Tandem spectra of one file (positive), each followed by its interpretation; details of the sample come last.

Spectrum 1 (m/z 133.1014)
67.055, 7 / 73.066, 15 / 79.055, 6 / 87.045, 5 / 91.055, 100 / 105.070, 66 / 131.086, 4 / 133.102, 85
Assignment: The ion is C10H13+. Possibly formed in the source. (p = 1.00). Observed at 779 s.
Annotated peaks: 67.055 C5H7+ (loss of C5H6); 79.055 C6H7+ (loss of C4H6); 91.055 C7H7+ (loss of C3H6); 105.070 C8H9+ (loss of C2H4); 133.102 C10H13+ precursor

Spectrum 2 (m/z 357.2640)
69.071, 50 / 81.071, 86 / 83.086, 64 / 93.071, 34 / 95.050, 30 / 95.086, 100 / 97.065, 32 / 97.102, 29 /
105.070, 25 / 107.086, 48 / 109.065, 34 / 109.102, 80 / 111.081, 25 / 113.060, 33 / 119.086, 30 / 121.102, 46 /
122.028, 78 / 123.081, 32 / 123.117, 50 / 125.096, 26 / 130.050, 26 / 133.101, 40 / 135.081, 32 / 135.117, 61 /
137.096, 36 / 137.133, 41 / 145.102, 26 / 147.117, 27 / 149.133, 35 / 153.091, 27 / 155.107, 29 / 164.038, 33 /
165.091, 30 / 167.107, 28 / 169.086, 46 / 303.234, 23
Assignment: Level 3: related to FA 20:3;O2, with +H2O (+18.0106 Da). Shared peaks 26, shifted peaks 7. That gives C20H37O5+. The scaffold is a hypothesis. Observed at 779 s.
Annotated peaks: 69.071 C5H9+; 81.071 C6H9+; 83.086 C6H11+; 93.071 C7H9+; 95.050 C6H7O+; 95.086 C7H11+; 97.065 C6H9O+; 97.102 C7H13+; 105.070 C8H9+; 107.086 C8H11+; 109.065 C7H9O+; 109.102 C8H13+; 111.081 C7H11O+; 113.060 C6H9O2+; 119.086 C9H11+; 121.102 C9H13+; 123.081 C8H11O+; 123.117 C9H15+; 125.096 C8H13O+; 133.101 C10H13+; 135.081 C9H11O+; 135.117 C10H15+; 137.096 C9H13O+; 137.133 C10H17+; 145.102 C11H13+; 147.117 C11H15+; 149.133 C11H17+; 153.091 C9H13O2+; 167.107 C10H15O2+; 169.086 C9H13O3+; 303.234 C20H31O2+ (loss of 3 H2O)

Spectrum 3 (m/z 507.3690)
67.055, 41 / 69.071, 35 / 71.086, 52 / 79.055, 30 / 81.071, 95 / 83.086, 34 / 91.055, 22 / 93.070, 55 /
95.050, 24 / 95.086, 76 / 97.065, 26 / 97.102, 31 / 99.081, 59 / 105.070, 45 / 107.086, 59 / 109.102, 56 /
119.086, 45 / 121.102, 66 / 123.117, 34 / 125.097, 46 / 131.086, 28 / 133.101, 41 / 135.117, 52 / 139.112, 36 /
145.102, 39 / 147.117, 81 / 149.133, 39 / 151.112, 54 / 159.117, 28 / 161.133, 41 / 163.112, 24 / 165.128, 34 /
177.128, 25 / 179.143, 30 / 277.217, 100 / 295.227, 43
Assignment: The ion is C30H51O6+. (p = 0.98). Observed at 780 s.
Annotated peaks: 67.055 C5H7+; 69.071 C5H9+; 71.086 C5H11+; 79.055 C6H7+; 81.071 C6H9+; 83.086 C6H11+; 91.055 C7H7+; 93.070 C7H9+; 95.050 C6H7O+; 95.086 C7H11+; 97.065 C6H9O+; 97.102 C7H13+; 99.081 C6H11O+; 105.070 C8H9+; 107.086 C8H11+; 109.102 C8H13+; 119.086 C9H11+; 121.102 C9H13+; 123.117 C9H15+; 125.097 C8H13O+; 131.086 C10H11+; 133.101 C10H13+; 135.117 C10H15+; 139.112 C9H15O+; 145.102 C11H13+; 147.117 C11H15+; 149.133 C11H17+; 151.112 C10H15O+; 159.117 C12H15+; 161.133 C12H17+; 163.112 C11H15O+; 165.128 C11H17O+; 177.128 C12H17O+; 179.143 C12H19O+; 277.217 C18H29O2+; 295.227 C18H31O3+

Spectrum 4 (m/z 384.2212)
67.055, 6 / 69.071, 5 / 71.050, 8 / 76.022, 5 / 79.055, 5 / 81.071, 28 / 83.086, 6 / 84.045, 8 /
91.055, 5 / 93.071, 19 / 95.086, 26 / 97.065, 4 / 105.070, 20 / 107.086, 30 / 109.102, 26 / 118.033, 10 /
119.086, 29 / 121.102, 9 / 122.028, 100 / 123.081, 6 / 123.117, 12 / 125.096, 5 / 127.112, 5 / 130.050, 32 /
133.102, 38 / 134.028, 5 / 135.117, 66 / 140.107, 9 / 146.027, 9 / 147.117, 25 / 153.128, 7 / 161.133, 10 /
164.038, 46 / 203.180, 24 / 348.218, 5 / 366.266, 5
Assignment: Ion C20H34NO4S+, likely [M+H]+ of C20H33NO4S; structure open. (p = 0.91). Observed at 780 s.
Annotated peaks: 67.055 C5H7+; 69.071 C5H9+; 71.050 C4H7O+; 76.022 C2H6NS+; 79.055 C6H7+; 81.071 C6H9+; 83.086 C6H11+; 84.045 C4H6NO+; 91.055 C7H7+; 93.071 C7H9+; 95.086 C7H11+; 97.065 C6H9O+; 105.070 C8H9+; 107.086 C8H11+; 109.102 C8H13+; 118.033 C4H8NOS+; 119.086 C9H11+; 121.102 C9H13+; 122.028 C3H8NO2S+; 123.081 C8H11O+; 123.117 C9H15+; 125.096 C8H13O+; 127.112 C8H15O+; 130.050 C5H8NO3+; 133.102 C10H13+; 134.028 C4H8NO2S+; 135.117 C10H15+; 140.107 C8H14NO+; 146.027 C5H8NO2S+; 147.117 C11H15+; 153.128 C10H17O+; 161.133 C12H17+; 164.038 C5H10NO3S+; 203.180 C15H23+; 348.218 C20H30NO4+ (loss of H4S)

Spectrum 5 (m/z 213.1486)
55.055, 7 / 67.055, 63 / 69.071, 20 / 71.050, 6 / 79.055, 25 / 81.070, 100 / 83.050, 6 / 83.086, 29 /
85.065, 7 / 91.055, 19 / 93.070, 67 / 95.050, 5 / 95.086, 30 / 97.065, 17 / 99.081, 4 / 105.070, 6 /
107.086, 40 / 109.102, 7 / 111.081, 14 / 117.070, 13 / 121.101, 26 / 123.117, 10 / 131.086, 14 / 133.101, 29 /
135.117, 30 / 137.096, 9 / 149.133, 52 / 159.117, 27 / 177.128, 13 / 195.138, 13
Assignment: The ion is C12H21O3+. (p = 1.00). Observed at 781 s.
Annotated peaks: 55.055 C4H7+; 67.055 C5H7+; 69.071 C5H9+; 71.050 C4H7O+; 79.055 C6H7+; 81.070 C6H9+; 83.050 C5H7O+; 83.086 C6H11+; 85.065 C5H9O+; 91.055 C7H7+; 93.070 C7H9+; 95.050 C6H7O+; 95.086 C7H11+; 97.065 C6H9O+; 99.081 C6H11O+; 105.070 C8H9+; 107.086 C8H11+; 109.102 C8H13+; 111.081 C7H11O+; 117.070 C9H9+ (loss of C3H12O3); 121.101 C9H13+ (loss of C3H8O3); 123.117 C9H15+ (loss of C3H6O3); 131.086 C10H11+ (loss of C2H10O3); 133.101 C10H13+ (loss of C2H8O3); 135.117 C10H15+ (loss of C2H6O3); 137.096 C9H13O+ (loss of C3H8O2); 149.133 C11H17+ (loss of CH2O2 + H2O); 159.117 C12H15+ (loss of 3 H2O); 177.128 C12H17O+ (loss of 2 H2O); 195.138 C12H19O2+ (loss of H2O)

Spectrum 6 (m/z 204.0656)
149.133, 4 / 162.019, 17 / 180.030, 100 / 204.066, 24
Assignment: No confident match or formula. Observed at 781 s.

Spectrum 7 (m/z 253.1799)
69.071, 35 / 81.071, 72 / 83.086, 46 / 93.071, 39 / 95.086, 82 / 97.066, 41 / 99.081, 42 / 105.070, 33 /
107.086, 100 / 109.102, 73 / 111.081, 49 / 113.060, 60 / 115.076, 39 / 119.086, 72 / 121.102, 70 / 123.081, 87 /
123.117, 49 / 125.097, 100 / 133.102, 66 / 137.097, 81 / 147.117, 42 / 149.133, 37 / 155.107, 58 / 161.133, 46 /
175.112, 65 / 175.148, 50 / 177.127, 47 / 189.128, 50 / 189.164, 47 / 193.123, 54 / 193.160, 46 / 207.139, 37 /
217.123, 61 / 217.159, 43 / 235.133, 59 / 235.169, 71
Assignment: The ion is C15H25O3+. (p = 1.00). Observed at 782 s.
Annotated peaks: 69.071 C5H9+; 81.071 C6H9+; 83.086 C6H11+; 93.071 C7H9+; 95.086 C7H11+; 97.066 C6H9O+; 99.081 C6H11O+; 105.070 C8H9+; 107.086 C8H11+; 109.102 C8H13+; 111.081 C7H11O+; 113.060 C6H9O2+; 115.076 C6H11O2+; 119.086 C9H11+; 121.102 C9H13+; 123.081 C8H11O+; 123.117 C9H15+; 125.097 C8H13O+; 133.102 C10H13+; 137.097 C9H13O+; 147.117 C11H15+; 149.133 C11H17+; 155.107 C9H15O2+ (loss of C6H10O); 161.133 C12H17+ (loss of C3H8O3); 175.112 C12H15O+ (loss of C3H10O2); 175.148 C13H19+ (loss of C2H6O3); 177.127 C12H17O+ (loss of C3H8O2); 189.128 C13H17O+ (loss of C2H8O2); 189.164 C14H21+ (loss of CH2O2 + H2O); 193.123 C12H17O2+ (loss of C3H8O); 193.160 C13H21O+ (loss of C2H4O2); 207.139 C13H19O2+ (loss of C2H6O); 217.159 C15H21O+ (loss of 2 H2O); 235.169 C15H23O2+ (loss of H2O)

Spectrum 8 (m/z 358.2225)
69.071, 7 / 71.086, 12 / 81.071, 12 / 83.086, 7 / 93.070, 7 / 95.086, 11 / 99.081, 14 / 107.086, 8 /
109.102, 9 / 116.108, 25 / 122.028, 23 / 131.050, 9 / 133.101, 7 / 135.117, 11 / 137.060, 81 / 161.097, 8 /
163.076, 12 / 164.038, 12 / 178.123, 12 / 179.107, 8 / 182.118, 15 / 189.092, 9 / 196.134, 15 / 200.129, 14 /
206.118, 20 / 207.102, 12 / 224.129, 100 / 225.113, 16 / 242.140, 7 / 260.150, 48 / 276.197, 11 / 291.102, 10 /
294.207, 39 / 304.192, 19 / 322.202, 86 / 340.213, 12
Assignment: The ion is C18H32NO6+. (p = 0.96). Observed at 782 s.
Annotated peaks: 69.071 C5H9+; 71.086 C5H11+; 81.071 C6H9+; 83.086 C6H11+; 93.070 C7H9+; 95.086 C7H11+; 99.081 C6H11O+; 107.086 C8H11+; 109.102 C8H13+; 116.108 C6H14NO+; 131.050 C9H7O+; 133.101 C10H13+; 135.117 C10H15+; 137.060 C8H9O2+; 161.097 C11H13O+; 163.076 C10H11O2+; 178.123 C11H16NO+; 179.107 C11H15O2+; 182.118 C10H16NO2+; 189.092 C12H13O2+; 196.134 C11H18NO2+; 200.129 C10H18NO3+; 224.129 C12H18NO3+; 225.113 C12H17O4+; 242.140 C12H20NO4+; 260.150 C12H22NO5+ (loss of C6H10O); 276.197 C17H26NO2+ (loss of CH6O4); 294.207 C17H28NO3+ (loss of CH2O2 + H2O); 304.192 C18H26NO3+ (loss of 3 H2O); 322.202 C18H28NO4+ (loss of 2 H2O); 340.213 C18H30NO5+ (loss of H2O)

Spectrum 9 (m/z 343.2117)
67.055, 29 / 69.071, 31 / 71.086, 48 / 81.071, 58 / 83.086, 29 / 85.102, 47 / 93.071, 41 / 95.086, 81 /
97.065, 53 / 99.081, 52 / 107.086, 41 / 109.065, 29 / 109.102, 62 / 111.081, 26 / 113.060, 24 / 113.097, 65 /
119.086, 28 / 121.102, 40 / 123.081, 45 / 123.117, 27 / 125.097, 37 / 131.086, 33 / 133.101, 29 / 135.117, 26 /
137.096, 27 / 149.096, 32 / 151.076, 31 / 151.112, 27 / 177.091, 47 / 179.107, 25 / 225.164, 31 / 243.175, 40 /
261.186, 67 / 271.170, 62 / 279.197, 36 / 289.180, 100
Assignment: The ion is C18H31O6+. (p = 0.97). Observed at 782 s.
Annotated peaks: 67.055 C5H7+; 69.071 C5H9+; 71.086 C5H11+; 81.071 C6H9+; 83.086 C6H11+; 85.102 C6H13+; 93.071 C7H9+; 95.086 C7H11+; 97.065 C6H9O+; 99.081 C6H11O+; 107.086 C8H11+; 109.065 C7H9O+; 109.102 C8H13+; 111.081 C7H11O+; 113.060 C6H9O2+; 113.097 C7H13O+; 119.086 C9H11+; 121.102 C9H13+; 123.081 C8H11O+; 123.117 C9H15+; 125.097 C8H13O+; 131.086 C10H11+; 133.101 C10H13+; 135.117 C10H15+; 137.096 C9H13O+; 149.096 C10H13O+; 151.076 C9H11O2+; 151.112 C10H15O+; 177.091 C11H13O2+; 179.107 C11H15O2+; 225.164 C17H21+; 243.175 C17H23O+; 261.186 C17H25O2+ (loss of CH6O4); 271.170 C18H23O2+ (loss of H8O4); 279.197 C17H27O3+ (loss of CH2O2 + H2O); 289.180 C18H25O3+ (loss of 3 H2O)

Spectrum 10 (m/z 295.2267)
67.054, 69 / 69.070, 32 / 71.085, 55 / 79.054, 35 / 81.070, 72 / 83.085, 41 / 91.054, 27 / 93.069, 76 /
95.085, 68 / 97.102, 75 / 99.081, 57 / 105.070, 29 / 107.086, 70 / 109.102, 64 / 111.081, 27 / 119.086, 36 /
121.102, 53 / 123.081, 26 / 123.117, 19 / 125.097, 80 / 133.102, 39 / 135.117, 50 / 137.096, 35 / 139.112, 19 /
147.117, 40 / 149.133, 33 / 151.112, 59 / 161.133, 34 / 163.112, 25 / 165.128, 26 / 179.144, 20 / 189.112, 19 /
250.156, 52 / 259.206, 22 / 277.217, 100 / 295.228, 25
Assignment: The ion is C18H31O3+. (p = 1.00). Observed at 783 s.
Annotated peaks: 67.054 C5H7+; 69.070 C5H9+; 71.085 C5H11+; 79.054 C6H7+; 81.070 C6H9+; 83.085 C6H11+; 91.054 C7H7+; 93.069 C7H9+; 95.085 C7H11+; 97.102 C7H13+; 99.081 C6H11O+; 105.070 C8H9+; 107.086 C8H11+; 109.102 C8H13+; 111.081 C7H11O+; 119.086 C9H11+; 121.102 C9H13+; 123.081 C8H11O+; 123.117 C9H15+; 125.097 C8H13O+; 133.102 C10H13+; 135.117 C10H15+; 137.096 C9H13O+; 139.112 C9H15O+; 147.117 C11H15+; 149.133 C11H17+; 151.112 C10H15O+; 161.133 C12H17+; 163.112 C11H15O+; 165.128 C11H17O+; 179.144 C12H19O+; 259.206 C18H27O+ (loss of 2 H2O); 277.217 C18H29O2+ (loss of H2O); 295.228 C18H31O3+ precursor

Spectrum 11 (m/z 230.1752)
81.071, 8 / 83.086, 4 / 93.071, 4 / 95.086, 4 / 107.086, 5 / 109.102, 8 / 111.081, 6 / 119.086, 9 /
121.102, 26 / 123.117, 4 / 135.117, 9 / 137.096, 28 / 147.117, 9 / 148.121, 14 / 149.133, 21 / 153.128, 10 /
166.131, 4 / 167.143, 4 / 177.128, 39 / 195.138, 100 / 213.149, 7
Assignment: Ion C12H24NO3+, likely [M+NH4]+ of C12H20O3; structure open. (p = 0.94). Observed at 784 s.
Annotated peaks: 81.071 C6H9+; 83.086 C6H11+; 93.071 C7H9+; 95.086 C7H11+; 107.086 C8H11+; 109.102 C8H13+; 111.081 C7H11O+; 119.086 C9H11+; 121.102 C9H13+; 123.117 C9H15+; 135.117 C10H15+ (loss of C2H9NO3); 137.096 C9H13O+ (loss of C3H11NO2); 147.117 C11H15+ (loss of CH9NO3); 149.133 C11H17+ (loss of CH7NO3); 153.128 C10H17O+ (loss of C2H7NO2); 167.143 C11H19O+ (loss of CH5NO2); 177.128 C12H17O+ (loss of 2 H2O + NH3); 195.138 C12H19O2+ (loss of H2O + NH3); 213.149 C12H21O3+ (loss of NH3)

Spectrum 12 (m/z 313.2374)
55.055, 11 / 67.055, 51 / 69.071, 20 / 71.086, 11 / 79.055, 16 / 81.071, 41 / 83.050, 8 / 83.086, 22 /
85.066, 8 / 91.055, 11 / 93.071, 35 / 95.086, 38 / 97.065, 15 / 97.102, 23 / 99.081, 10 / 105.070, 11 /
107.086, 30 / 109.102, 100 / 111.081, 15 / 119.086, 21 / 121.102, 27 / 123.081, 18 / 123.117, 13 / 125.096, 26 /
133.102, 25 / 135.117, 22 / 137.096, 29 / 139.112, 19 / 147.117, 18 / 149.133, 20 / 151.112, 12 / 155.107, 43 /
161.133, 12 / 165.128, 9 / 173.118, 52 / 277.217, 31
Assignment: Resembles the [M+H]+ spectrum of FA 18:2;O (m/z 297.2424); the precursor differs by +O. (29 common, 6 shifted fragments) Formula C18H32O4, [M+H]+. Probably an extra oxygen (hydroxylated or oxidized form); the site is not known. The scaffold is a hypothesis. Observed at 784 s.
Annotated peaks: 55.055 C4H7+; 67.055 C5H7+; 69.071 C5H9+; 71.086 C5H11+; 79.055 C6H7+; 81.071 C6H9+; 83.050 C5H7O+; 83.086 C6H11+; 85.066 C5H9O+; 91.055 C7H7+; 93.071 C7H9+; 95.086 C7H11+; 97.065 C6H9O+; 97.102 C7H13+; 99.081 C6H11O+; 105.070 C8H9+; 107.086 C8H11+; 109.102 C8H13+; 111.081 C7H11O+; 119.086 C9H11+; 121.102 C9H13+; 123.081 C8H11O+; 123.117 C9H15+; 125.096 C8H13O+; 133.102 C10H13+; 135.117 C10H15+; 137.096 C9H13O+; 139.112 C9H15O+; 147.117 C11H15+; 149.133 C11H17+; 151.112 C10H15O+; 155.107 C9H15O2+; 161.133 C12H17+; 165.128 C11H17O+; 277.217 C18H29O2+ (loss of 2 H2O)

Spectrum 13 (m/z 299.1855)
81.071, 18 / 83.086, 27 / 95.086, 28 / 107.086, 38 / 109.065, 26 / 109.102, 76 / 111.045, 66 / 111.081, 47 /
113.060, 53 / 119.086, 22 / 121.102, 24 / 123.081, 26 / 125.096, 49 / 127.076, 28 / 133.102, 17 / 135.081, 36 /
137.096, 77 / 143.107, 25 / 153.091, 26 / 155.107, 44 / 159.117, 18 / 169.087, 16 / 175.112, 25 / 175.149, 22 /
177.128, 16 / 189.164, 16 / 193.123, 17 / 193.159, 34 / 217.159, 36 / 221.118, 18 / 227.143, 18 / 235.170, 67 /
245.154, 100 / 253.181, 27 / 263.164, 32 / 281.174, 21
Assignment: The ion is C16H27O5+. (p = 0.99). Observed at 785 s.
Annotated peaks: 81.071 C6H9+; 83.086 C6H11+; 95.086 C7H11+; 107.086 C8H11+; 109.065 C7H9O+; 109.102 C8H13+; 111.045 C6H7O2+; 111.081 C7H11O+; 113.060 C6H9O2+; 119.086 C9H11+; 121.102 C9H13+; 123.081 C8H11O+; 125.096 C8H13O+; 127.076 C7H11O2+; 133.102 C10H13+; 135.081 C9H11O+; 137.096 C9H13O+; 143.107 C8H15O2+; 153.091 C9H13O2+; 155.107 C9H15O2+; 159.117 C12H15+; 169.087 C9H13O3+; 175.149 C13H19+; 177.128 C12H17O+; 189.164 C14H21+; 193.123 C12H17O2+; 193.159 C13H21O+; 217.159 C15H21O+ (loss of CH6O4); 221.118 C13H17O3+ (loss of C3H10O2); 227.143 C16H19O+ (loss of H8O4); 235.170 C15H23O2+ (loss of CH2O2 + H2O); 245.154 C16H21O2+ (loss of 3 H2O); 253.181 C15H25O3+ (loss of CH2O2); 263.164 C16H23O3+ (loss of 2 H2O)

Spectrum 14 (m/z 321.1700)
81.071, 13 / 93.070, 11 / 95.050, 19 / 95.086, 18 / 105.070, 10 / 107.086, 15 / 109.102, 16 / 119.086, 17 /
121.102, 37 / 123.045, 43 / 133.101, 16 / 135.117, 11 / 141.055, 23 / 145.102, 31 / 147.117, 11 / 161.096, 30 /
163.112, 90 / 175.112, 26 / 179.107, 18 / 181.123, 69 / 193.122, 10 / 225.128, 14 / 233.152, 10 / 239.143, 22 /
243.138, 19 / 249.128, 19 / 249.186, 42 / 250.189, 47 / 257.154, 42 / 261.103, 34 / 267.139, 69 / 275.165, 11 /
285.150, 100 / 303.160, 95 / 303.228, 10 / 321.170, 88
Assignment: Ion C18H25O5+, likely [M+H]+ of C18H24O5; structure open. (p = 0.94). Observed at 785 s.
Possible structures for C18H24O5 [M+H]+ (probability): 4% CC12CCC3C(CCC4(O)C(O)C(=O)C=CC34O)C1CCC2=O; 3% Tricycloalternarene L, CC(CCC(=O)O)C1=CCC2(C)OC3=C(CC12)C(=O)CCC3O; 3% Tricycloalternarene a, CC(CCC(=O)O)C1=CCC2(C)OC3=C(CC12)C(=O)C(O)CC3; 90% none of these
Annotated peaks: 81.071 C6H9+; 93.070 C7H9+; 95.050 C6H7O+; 95.086 C7H11+; 105.070 C8H9+; 107.086 C8H11+; 109.102 C8H13+; 119.086 C9H11+; 121.102 C9H13+; 123.045 C7H7O2+; 133.101 C10H13+; 135.117 C10H15+; 141.055 C7H9O3+; 145.102 C11H13+; 147.117 C11H15+; 161.096 C11H13O+; 163.112 C11H15O+; 175.112 C12H15O+; 179.107 C11H15O2+; 181.123 C11H17O2+; 193.122 C12H17O2+; 225.128 C16H17O+ (loss of C2H8O4); 239.143 C17H19O+ (loss of CH6O4); 243.138 C16H19O2+ (loss of C2H6O3); 249.128 C18H17O+ (loss of H8O4); 249.186 C16H25O2+ (loss of C2O3); 257.154 C17H21O2+ (loss of CH2O2 + H2O); 267.139 C18H19O2+ (loss of 3 H2O); 275.165 C17H23O3+ (loss of CH2O2); 285.150 C18H21O3+ (loss of 2 H2O); 303.160 C18H23O4+ (loss of H2O); 321.170 C18H25O5+ precursor

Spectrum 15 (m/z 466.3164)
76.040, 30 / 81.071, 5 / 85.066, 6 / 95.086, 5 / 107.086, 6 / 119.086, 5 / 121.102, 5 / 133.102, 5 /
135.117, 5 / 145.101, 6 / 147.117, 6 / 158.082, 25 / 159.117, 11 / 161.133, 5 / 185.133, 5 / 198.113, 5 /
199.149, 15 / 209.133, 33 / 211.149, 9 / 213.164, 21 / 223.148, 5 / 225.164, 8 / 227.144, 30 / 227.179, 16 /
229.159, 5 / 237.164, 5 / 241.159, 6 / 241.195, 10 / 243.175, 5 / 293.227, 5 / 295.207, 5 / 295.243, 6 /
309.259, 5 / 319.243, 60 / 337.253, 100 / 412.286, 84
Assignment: [M+H]+, C26H43NO6, CC(CCC(=O)NCC(=O)O)C1CCC2C3C(O)CC4CC(O)CCC4(C)C3CC(O)C12C, glycocholic acid [level 2]. Observed at 786 s.
Annotated peaks: 76.040 C2H6NO2+; 81.071 C6H9+; 85.066 C5H9O+; 95.086 C7H11+; 107.086 C8H11+; 119.086 C9H11+; 121.102 C9H13+; 133.102 C10H13+; 135.117 C10H15+; 145.101 C11H13+; 147.117 C11H15+; 158.082 C7H12NO3+ (piece *C(C)CCC(=O)NCC(=O)O); 159.117 C12H15+; 161.133 C12H17+; 185.133 C14H17+; 199.149 C15H19+; 209.133 C16H17+; 211.149 C16H19+; 213.164 C16H21+; 223.148 C17H19+; 225.164 C17H21+; 227.144 C16H19O+; 227.179 C17H23+; 237.164 C18H21+; 241.159 C17H21O+; 241.195 C18H25+; 243.175 C17H23O+; 319.243 C24H31+; 337.253 C24H33O+; 412.286 C26H38NO3+ (loss of 3 H2O)

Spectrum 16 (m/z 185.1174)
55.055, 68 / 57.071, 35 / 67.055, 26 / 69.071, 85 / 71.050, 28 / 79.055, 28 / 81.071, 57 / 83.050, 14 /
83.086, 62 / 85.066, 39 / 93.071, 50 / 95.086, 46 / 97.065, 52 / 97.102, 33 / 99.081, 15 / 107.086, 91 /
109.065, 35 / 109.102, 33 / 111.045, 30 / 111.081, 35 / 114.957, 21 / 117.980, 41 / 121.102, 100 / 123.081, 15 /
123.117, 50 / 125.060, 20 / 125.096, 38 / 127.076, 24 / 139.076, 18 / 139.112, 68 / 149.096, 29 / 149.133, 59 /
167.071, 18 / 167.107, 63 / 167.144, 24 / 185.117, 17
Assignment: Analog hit: FA 13:1;O2 | [M+H-H2O]+ | delta -42.0470 | -C3H6. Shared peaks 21, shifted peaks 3. That gives C10H17O3+. The formula is firmer than the structure. Observed at 786 s.
Annotated peaks: 55.055 C4H7+; 57.071 C4H9+; 67.055 C5H7+; 69.071 C5H9+; 71.050 C4H7O+; 79.055 C6H7+; 81.071 C6H9+; 83.050 C5H7O+; 83.086 C6H11+; 85.066 C5H9O+; 93.071 C7H9+ (loss of C3H8O3); 95.086 C7H11+ (loss of C3H6O3); 97.065 C6H9O+ (loss of C4H8O2); 97.102 C7H13+ (loss of C3H4O3); 99.081 C6H11O+ (loss of C4H6O2); 107.086 C8H11+ (loss of C2H6O3); 109.102 C8H13+ (loss of C2H4O3); 111.081 C7H11O+ (loss of C3H6O2); 121.102 C9H13+ (loss of CH2O2 + H2O); 123.117 C9H15+ (loss of CH2O3); 125.096 C8H13O+ (loss of C2H4O2); 139.112 C9H15O+ (loss of CH2O2); 185.117 C10H17O3+ precursor

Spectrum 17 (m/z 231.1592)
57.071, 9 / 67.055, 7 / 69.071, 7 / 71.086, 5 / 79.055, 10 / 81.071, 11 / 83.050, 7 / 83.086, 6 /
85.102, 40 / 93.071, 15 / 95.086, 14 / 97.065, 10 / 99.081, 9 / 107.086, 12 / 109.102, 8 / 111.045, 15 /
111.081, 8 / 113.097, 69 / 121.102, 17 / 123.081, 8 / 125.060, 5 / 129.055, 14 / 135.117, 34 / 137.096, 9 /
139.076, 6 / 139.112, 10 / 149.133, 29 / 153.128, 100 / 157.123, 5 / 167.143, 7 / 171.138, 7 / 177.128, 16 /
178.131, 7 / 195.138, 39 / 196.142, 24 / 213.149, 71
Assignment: Ion C12H23O4+, likely [M+H]+ of C12H22O4; structure open. (p = 0.98). Observed at 787 s.
Annotated peaks: 57.071 C4H9+; 67.055 C5H7+; 69.071 C5H9+; 71.086 C5H11+; 79.055 C6H7+; 81.071 C6H9+; 83.050 C5H7O+; 83.086 C6H11+; 85.102 C6H13+; 93.071 C7H9+; 95.086 C7H11+; 97.065 C6H9O+; 99.081 C6H11O+; 107.086 C8H11+; 109.102 C8H13+; 111.045 C6H7O2+; 111.081 C7H11O+; 113.097 C7H13O+; 121.102 C9H13+; 123.081 C8H11O+; 125.060 C7H9O2+; 129.055 C6H9O3+; 135.117 C10H15+ (loss of C2H8O4); 137.096 C9H13O+ (loss of C3H10O3); 139.112 C9H15O+ (loss of C3H8O3); 149.133 C11H17+ (loss of CH6O4); 153.128 C10H17O+ (loss of C2H6O3); 157.123 C9H17O2+ (loss of C3H6O2); 167.143 C11H19O+ (loss of CH2O2 + H2O); 171.138 C10H19O2+ (loss of C2H4O2); 177.128 C12H17O+ (loss of 3 H2O); 195.138 C12H19O2+ (loss of 2 H2O); 213.149 C12H21O3+ (loss of H2O)

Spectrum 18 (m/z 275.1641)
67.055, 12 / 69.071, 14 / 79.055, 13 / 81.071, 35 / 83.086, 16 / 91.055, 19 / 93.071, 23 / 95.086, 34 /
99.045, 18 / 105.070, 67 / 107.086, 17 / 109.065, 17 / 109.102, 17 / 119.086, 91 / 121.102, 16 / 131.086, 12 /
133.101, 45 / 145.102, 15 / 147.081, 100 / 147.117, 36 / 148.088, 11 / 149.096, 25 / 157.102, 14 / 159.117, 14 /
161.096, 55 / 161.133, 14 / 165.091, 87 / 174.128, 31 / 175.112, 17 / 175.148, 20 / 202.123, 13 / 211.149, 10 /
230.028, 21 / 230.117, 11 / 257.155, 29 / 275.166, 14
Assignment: The ion is C17H23O3+. (p = 0.98). Observed at 787 s.
Annotated peaks: 67.055 C5H7+; 69.071 C5H9+; 79.055 C6H7+; 81.071 C6H9+; 83.086 C6H11+; 91.055 C7H7+; 93.071 C7H9+; 95.086 C7H11+; 99.045 C5H7O2+; 105.070 C8H9+; 107.086 C8H11+; 109.065 C7H9O+; 109.102 C8H13+; 119.086 C9H11+; 121.102 C9H13+; 131.086 C10H11+; 133.101 C10H13+; 145.102 C11H13+; 147.081 C10H11O+; 147.117 C11H15+; 148.088 C10H12O+•; 149.096 C10H13O+; 157.102 C12H13+; 159.117 C12H15+; 161.096 C11H13O+; 161.133 C12H17+; 165.091 C10H13O2+; 175.112 C12H15O+; 175.148 C13H19+; 211.149 C16H19+ (loss of CH2O2 + H2O); 257.155 C17H21O2+ (loss of H2O); 275.166 C17H23O3+ precursor

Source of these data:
Species: Mus musculus
MS platform: Q-Exactive
Study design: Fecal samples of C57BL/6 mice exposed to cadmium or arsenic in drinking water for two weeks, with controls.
Medium: drinking water
Material: feces
Time: 2 weeks exposure
Strain: C57BL/6
Method: nanoLC Q-Exactive positive DDA
Study: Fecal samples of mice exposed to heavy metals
